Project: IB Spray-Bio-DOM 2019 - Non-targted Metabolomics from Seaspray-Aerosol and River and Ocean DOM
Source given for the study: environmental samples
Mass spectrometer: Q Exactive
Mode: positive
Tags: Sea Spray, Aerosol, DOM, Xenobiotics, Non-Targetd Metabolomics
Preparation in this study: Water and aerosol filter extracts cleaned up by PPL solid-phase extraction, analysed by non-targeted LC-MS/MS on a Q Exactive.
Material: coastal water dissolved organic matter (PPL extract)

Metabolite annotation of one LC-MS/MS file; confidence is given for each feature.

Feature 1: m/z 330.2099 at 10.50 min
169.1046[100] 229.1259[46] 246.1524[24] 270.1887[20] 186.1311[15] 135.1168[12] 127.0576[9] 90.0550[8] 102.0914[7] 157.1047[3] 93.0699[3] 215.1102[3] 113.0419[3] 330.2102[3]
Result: Ion C17H32NO3S+, likely [M+H]+ of C17H31NO3S; structure open.
Annotated peaks: m/z 90.0550 C3H8NO2+ | m/z 102.0914 C5H12NO+ | m/z 127.0576 C7H11S+ | m/z 135.1168 C10H15+ (C7H17NO3S lost) | m/z 169.1046 C10H17S+ (C7H15NO3 lost) | m/z 186.1311 C10H20NS+ (C7H12O3 lost) | m/z 229.1259 C12H21O2S+ (C5H11NO lost) | m/z 246.1524 C12H24NO2S+ (C5H8O lost) | m/z 270.1887 C15H28NOS+ (C2H4O2 lost) | m/z 330.2102 C17H32NO3S+ (precursor)

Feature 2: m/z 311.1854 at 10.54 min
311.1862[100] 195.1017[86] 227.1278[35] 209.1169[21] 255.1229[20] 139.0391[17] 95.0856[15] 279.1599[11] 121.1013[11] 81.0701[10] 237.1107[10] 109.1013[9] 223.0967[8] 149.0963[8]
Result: The ion is C17H27O5+.
Annotated peaks: m/z 81.0701 C6H9+ | m/z 95.0856 C7H11+ | m/z 109.1013 C8H13+ | m/z 121.1013 C9H13+ (C8H14O5 lost) | m/z 139.0391 C7H7O3+ (C10H20O2 lost) | m/z 149.0963 C10H13O+ (C7H14O4 lost) | m/z 195.1017 C11H15O3+ (C6H12O2 lost) | m/z 209.1169 C12H17O3+ (C5H10O2 lost) | m/z 223.0967 C12H15O4+ (C5H12O lost) | m/z 227.1278 C12H19O4+ (C5H8O lost) | m/z 255.1229 C13H19O5+ (C4H8 lost) | m/z 279.1599 C16H23O4+ (CH4O lost) | m/z 311.1862 C17H27O5+ (precursor)

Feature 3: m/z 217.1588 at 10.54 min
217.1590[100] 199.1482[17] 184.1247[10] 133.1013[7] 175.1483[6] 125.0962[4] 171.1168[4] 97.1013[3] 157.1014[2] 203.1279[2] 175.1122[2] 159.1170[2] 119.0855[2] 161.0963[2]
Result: The ion is C15H21O+.
Annotated peaks: m/z 97.1013 C7H13+ (C8H8O lost) | m/z 119.0855 C9H11+ (C6H10O lost) | m/z 125.0962 C8H13O+ (C7H8 lost) | m/z 133.1013 C10H13+ (C5H8O lost) | m/z 157.1014 C12H13+ (C3H8O lost) | m/z 159.1170 C12H15+ (C3H6O lost) | m/z 161.0963 C11H13O+ (C4H8 lost) | m/z 171.1168 C13H15+ (C2H6O lost) | m/z 175.1122 C12H15O+ (C3H6 lost) | m/z 175.1483 C13H19+ (C2H2O lost) | m/z 184.1247 C14H16+• | m/z 199.1482 C15H19+ (H2O lost) | m/z 217.1590 C15H21O+ (precursor)

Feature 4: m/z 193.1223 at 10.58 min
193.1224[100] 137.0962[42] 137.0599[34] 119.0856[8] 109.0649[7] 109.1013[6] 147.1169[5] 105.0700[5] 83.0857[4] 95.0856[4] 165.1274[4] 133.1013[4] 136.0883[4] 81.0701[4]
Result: The ion is C12H17O2+.
Annotated peaks: m/z 81.0701 C6H9+ (C6H8O2 lost) | m/z 83.0857 C6H11+ (C6H6O2 lost) | m/z 95.0856 C7H11+ (C5H6O2 lost) | m/z 105.0700 C8H9+ (C4H8O2 lost) | m/z 109.0649 C7H9O+ (C5H8O lost) | m/z 109.1013 C8H13+ (C4H4O2 lost) | m/z 119.0856 C9H11+ (C3H6O2 lost) | m/z 133.1013 C10H13+ (C2H4O2 lost) | m/z 137.0599 C8H9O2+ (C4H8 lost) | m/z 137.0962 C9H13O+ (C3H4O lost) | m/z 147.1169 C11H15+ (CH2O2 lost) | m/z 165.1274 C11H17O+ (CO lost) | m/z 193.1224 C12H17O2+ (precursor)

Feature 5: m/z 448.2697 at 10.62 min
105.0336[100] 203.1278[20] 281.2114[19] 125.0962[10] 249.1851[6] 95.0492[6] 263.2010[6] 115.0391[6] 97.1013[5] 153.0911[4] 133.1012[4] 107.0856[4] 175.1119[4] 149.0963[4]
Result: The ion is C25H38NO6+.
Annotated peaks: m/z 95.0492 C6H7O+ | m/z 97.1013 C7H13+ | m/z 105.0336 C7H5O+ | m/z 107.0856 C8H11+ | m/z 115.0391 C5H7O3+ | m/z 125.0962 C8H13O+ | m/z 133.1012 C10H13+ | m/z 153.0911 C9H13O2+ | m/z 203.1278 C10H19O4+ | m/z 249.1851 C16H25O2+ (C9H13NO4 lost) | m/z 263.2010 C17H27O2+ (C8H11NO4 lost) | m/z 281.2114 C17H29O3+ (C8H9NO3 lost)
